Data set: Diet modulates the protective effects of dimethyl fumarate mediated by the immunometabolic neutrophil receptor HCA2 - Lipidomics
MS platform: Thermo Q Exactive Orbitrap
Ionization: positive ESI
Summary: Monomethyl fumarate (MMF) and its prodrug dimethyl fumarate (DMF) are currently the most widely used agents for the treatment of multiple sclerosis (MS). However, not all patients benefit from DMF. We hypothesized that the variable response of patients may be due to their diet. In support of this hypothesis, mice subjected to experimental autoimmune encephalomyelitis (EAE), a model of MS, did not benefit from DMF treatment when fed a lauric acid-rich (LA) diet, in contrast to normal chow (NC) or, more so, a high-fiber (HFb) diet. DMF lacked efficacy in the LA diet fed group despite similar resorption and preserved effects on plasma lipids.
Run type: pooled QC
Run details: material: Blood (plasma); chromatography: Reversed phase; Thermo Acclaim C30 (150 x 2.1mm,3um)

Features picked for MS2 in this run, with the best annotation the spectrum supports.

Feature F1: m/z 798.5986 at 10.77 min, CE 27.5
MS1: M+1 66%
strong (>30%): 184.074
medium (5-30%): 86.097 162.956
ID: Composition C45H85NO8P+; not identified further. Class: Glycerophospholipids. (p = 1.00).
Annotated peaks: 86.097: C5H12N+ | 184.074: C5H15NO4P+

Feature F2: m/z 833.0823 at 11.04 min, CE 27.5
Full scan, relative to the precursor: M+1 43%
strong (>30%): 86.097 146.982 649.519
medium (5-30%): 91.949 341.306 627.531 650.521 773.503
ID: Unassigned.

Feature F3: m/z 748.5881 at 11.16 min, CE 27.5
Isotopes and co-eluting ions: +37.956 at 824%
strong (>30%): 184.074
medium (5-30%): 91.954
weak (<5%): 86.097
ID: Level 3: PC 33:0 | C41H82NO8P | [M+H]+.
Annotated peaks: 86.097: C5H12N+ | 184.074: C5H15NO4P+

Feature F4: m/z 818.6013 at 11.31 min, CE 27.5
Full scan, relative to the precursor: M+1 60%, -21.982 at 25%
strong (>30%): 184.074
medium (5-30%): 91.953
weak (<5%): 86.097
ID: Lipid: PC O-40:7 (C48H84NO7P, [M+H]+). Sum composition; the individual chains are not resolved.
Annotated peaks: 86.097: C5H12N+ | 184.074: C5H15NO4P+

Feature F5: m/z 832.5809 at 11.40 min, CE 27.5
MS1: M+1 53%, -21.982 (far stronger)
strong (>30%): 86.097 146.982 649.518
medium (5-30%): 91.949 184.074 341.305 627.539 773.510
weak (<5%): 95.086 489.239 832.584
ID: Composition C46H84NNaO8P+; not identified further. Class: Glycerophospholipids. (p = 0.97).
Annotated peaks: 86.097: C5H12N+ | 95.086: C7H11+ | 146.982: C2H5NaO4P+ | 341.305: C21H41O3+ | 489.239: C25H39NaO6P+ | 773.510: C43H75NaO8P+ (loss of C3H9N) | 832.584: C46H84NNaO8P+ precursor

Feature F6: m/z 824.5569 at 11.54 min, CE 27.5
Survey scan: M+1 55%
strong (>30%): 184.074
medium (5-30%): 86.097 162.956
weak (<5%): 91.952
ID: Lipid PC 36:2 (C44H84NO8P, [M+K]+); chains and positions are not fixed. Another ion of the same compound would help confirm this. (p = 0.90).
Annotated peaks: 86.097: C5H12N+ | 162.956: C2H5KO4P+

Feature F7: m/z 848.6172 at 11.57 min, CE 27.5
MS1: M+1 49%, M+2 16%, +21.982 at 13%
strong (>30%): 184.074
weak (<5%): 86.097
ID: Composition C49H87NO8P+; not identified further. Class: Glycerophospholipids. (p = 0.99).
Annotated peaks: 86.097: C5H12N+ | 184.074: C5H15NO4P+

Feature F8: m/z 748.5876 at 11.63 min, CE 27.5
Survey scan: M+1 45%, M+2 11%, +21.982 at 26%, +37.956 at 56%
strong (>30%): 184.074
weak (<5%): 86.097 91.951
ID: Fragments are those of a phosphatidylcholine. Mass fits PC 33:0, C41H82NO8P, as [M+H]+.
Annotated peaks: 86.097: C5H12N+ | 184.074: C5H15NO4P+

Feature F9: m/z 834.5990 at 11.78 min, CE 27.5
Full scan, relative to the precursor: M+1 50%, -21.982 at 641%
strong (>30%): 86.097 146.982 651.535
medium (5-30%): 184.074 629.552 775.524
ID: Composition C46H86NNaO8P+; not identified further. Class: Glycerophospholipids. (p = 0.90).
Annotated peaks: 86.097: C5H12N+ | 146.982: C2H5NaO4P+ | 775.524: C43H77NaO8P+ (loss of C3H9N)

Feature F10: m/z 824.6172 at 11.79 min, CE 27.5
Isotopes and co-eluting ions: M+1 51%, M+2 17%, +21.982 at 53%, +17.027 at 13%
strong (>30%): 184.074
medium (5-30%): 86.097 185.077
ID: Composition C47H87NO8P+; not identified further. Class: Glycerophospholipids. (p = 0.99).
Annotated peaks: 86.097: C5H12N+ | 184.074: C5H15NO4P+

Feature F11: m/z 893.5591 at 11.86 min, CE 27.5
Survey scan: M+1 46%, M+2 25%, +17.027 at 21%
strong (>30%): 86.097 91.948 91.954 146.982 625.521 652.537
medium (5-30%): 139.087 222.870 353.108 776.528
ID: Unassigned.

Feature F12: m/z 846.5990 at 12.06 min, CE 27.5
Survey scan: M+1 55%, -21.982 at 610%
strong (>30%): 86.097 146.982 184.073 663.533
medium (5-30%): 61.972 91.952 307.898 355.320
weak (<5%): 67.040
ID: Best ion formula, uncertain: C47H86NNaO8P+.
Annotated peaks: 86.097: C5H12N+ | 146.982: C2H5NaO4P+ | 355.320: C22H43O3+

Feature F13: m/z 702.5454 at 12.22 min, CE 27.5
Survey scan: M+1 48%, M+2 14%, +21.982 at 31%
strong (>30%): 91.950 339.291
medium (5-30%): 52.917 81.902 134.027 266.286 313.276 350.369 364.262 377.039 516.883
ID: Likely formula C39H76NO7P ([M+H]+, ion C39H77NO7P+). Class: Glycerophospholipids. (p = 0.92).
Annotated peaks: 266.286: C18H36N+ | 313.276: C19H37O3+ | 339.291: C21H39O3+ | 364.262: C18H39NO4P+

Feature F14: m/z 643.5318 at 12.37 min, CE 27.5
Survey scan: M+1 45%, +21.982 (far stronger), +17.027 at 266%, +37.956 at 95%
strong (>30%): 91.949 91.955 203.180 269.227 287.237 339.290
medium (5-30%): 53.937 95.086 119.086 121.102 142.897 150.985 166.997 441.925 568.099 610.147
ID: Likely formula C41H70O5 ([M+H]+, ion C41H71O5+). Class: Glycerolipids. (p = 1.00).
Annotated peaks: 95.086: C7H11+ | 119.086: C9H11+ | 121.102: C9H13+ | 203.180: C15H23+ | 269.227: C20H29+ | 287.237: C20H31O+ | 339.290: C21H39O3+

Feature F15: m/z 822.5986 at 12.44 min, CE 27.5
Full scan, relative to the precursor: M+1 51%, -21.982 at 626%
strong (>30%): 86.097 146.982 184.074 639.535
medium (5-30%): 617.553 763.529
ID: Composition C45H86NNaO8P+; not identified further. Class: Glycerophospholipids. Another ion of the same compound would help confirm this. (p = 0.98).
Annotated peaks: 86.097: C5H12N+ | 146.982: C2H5NaO4P+ | 763.529: C42H77NaO8P+ (loss of C3H9N)

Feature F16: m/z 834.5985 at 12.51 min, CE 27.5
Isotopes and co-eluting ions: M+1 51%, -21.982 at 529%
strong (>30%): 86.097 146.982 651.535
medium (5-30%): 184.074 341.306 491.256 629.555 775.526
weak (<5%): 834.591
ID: Composition C46H86NNaO8P+; not identified further. Class: Glycerophospholipids. (p = 0.90).
Annotated peaks: 86.097: C5H12N+ | 146.982: C2H5NaO4P+ | 341.306: C21H41O3+ | 491.256: C25H41NaO6P+ | 775.526: C43H77NaO8P+ (loss of C3H9N) | 834.591: C46H86NNaO8P+ precursor

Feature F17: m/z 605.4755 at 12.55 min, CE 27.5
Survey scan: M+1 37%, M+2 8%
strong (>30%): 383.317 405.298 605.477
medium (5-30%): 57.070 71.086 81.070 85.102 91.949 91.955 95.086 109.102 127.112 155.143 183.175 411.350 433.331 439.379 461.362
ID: Likely formula C35H66O6 ([M+Na]+, ion C35H66NaO6+). Class: Glycerolipids. (p = 1.00).
Annotated peaks: 57.070: C4H9+ | 71.086: C5H11+ | 81.070: C6H9+ | 85.102: C6H13+ | 95.086: C7H11+ | 109.102: C8H13+ | 127.112: C8H15O+ | 155.143: C10H19O+ | 183.175: C12H23O+ | 405.298: C23H42NaO4+ | 411.350: C25H47O4+ (loss of C10H19NaO2) | 433.331: C25H46NaO4+ (loss of C10H20O2) | 461.362: C27H50NaO4+ (loss of C8H16O2) | 605.477: C35H66NaO6+ precursor

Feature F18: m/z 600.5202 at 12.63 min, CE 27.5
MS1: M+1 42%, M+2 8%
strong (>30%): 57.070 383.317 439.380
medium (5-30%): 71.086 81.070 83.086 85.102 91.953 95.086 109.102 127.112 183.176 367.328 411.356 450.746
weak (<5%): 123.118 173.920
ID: [M+NH4]+ of TG 32:0, C35H66O6 (rule-based lipid annotation).
Annotated peaks: 57.070: C4H9+ | 71.086: C5H11+ | 81.070: C6H9+ | 83.086: C6H11+ | 85.102: C6H13+ | 95.086: C7H11+ | 109.102: C8H13+ | 123.118: C9H15+ | 127.112: C8H15O+ | 183.176: C12H23O+ | 383.317: C23H43O4+ | 439.380: C27H51O4+ (loss of C8H19NO2)

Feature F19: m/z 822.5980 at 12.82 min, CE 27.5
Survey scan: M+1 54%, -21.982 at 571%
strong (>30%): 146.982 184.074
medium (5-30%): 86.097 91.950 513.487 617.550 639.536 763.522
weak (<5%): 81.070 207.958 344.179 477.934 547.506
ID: Composition C45H86NNaO8P+; not identified further. Class: Glycerophospholipids. Another ion of the same compound would help confirm this. (p = 0.97).
Annotated peaks: 81.070: C6H9+ | 86.097: C5H12N+ | 146.982: C2H5NaO4P+ | 513.487: C32H65O4+ | 763.522: C42H77NaO8P+ (loss of C3H9N)

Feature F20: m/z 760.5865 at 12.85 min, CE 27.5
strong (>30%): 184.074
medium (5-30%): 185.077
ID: Lipid PC 34:1 (C42H82NO8P, [M+H]+); chains and positions are not fixed. (p = 0.93).
Annotated peaks: 184.074: C5H15NO4P+

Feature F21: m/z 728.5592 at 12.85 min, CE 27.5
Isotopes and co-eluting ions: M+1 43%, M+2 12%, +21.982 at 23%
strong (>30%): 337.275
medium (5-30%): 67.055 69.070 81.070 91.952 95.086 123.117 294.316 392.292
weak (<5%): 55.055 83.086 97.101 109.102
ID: Composition C41H79NO7P+; not identified further. Class: Glycerophospholipids. (p = 1.00).
Annotated peaks: 55.055: C4H7+ | 67.055: C5H7+ | 69.070: C5H9+ | 81.070: C6H9+ | 83.086: C6H11+ | 95.086: C7H11+ | 97.101: C7H13+ | 109.102: C8H13+ | 123.117: C9H15+ | 294.316: C20H40N+ | 337.275: C21H37O3+ | 392.292: C20H43NO4P+

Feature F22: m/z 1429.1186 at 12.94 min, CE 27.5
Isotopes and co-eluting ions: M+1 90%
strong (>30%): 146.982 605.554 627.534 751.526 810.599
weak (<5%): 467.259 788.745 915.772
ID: No annotation.

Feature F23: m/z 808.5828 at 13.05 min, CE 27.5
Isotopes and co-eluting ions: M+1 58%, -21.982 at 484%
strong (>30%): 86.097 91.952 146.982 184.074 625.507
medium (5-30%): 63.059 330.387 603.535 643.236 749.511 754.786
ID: Composition C44H84NNaO8P+; not identified further. Class: Glycerophospholipids. Another ion of the same compound would help confirm this. (p = 0.98).
Annotated peaks: 86.097: C5H12N+ | 146.982: C2H5NaO4P+ | 749.511: C41H75NaO8P+ (loss of C3H9N)

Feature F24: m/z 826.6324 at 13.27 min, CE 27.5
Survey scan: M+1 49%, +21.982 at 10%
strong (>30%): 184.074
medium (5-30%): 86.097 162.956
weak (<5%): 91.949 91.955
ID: Composition C47H89NO8P+; not identified further. Class: Glycerophospholipids. (p = 0.91).
Annotated peaks: 86.097: C5H12N+ | 184.074: C5H15NO4P+

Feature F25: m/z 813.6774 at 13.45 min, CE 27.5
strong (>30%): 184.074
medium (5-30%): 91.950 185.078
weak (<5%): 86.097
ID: Likely formula C47H93N2O6P ([M+H]+, ion C47H94N2O6P+). Class: Sphingolipids. (p = 0.96).
Annotated peaks: 86.097: C5H12N+ | 184.074: C5H15NO4P+

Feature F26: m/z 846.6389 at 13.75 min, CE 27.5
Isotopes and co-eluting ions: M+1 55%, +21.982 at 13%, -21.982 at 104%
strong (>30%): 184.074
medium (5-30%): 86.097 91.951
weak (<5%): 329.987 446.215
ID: Level 3: PC O-42:7 | C50H88NO7P | [M+H]+.
Annotated peaks: 86.097: C5H12N+ | 184.074: C5H15NO4P+

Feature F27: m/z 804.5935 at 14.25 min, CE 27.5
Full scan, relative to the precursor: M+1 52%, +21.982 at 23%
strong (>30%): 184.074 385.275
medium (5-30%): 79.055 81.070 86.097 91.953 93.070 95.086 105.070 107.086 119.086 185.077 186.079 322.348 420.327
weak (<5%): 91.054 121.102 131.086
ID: Composition C47H83NO7P+; not identified further. Class: Glycerophospholipids. (p = 0.98).
Annotated peaks: 79.055: C6H7+ | 81.070: C6H9+ | 86.097: C5H12N+ | 91.054: C7H7+ | 93.070: C7H9+ | 95.086: C7H11+ | 105.070: C8H9+ | 107.086: C8H11+ | 119.086: C9H11+ | 121.102: C9H13+ | 131.086: C10H11+ | 184.074: C5H15NO4P+ | 322.348: C22H44N+

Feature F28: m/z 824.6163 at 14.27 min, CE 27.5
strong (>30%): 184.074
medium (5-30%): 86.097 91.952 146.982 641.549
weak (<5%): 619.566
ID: Composition C45H88NNaO8P+; not identified further. Class: Glycerophospholipids. Another ion of the same compound would help confirm this. (p = 0.91).
Annotated peaks: 86.097: C5H12N+ | 146.982: C2H5NaO4P+

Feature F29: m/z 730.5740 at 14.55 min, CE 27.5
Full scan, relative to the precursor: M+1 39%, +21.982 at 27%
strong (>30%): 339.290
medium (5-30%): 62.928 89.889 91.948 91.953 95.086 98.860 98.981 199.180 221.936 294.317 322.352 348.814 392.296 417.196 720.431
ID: Composition C41H81NO7P+; not identified further. Class: Glycerophospholipids. (p = 1.00).
Annotated peaks: 95.086: C7H11+ | 294.317: C20H40N+ | 339.290: C21H39O3+
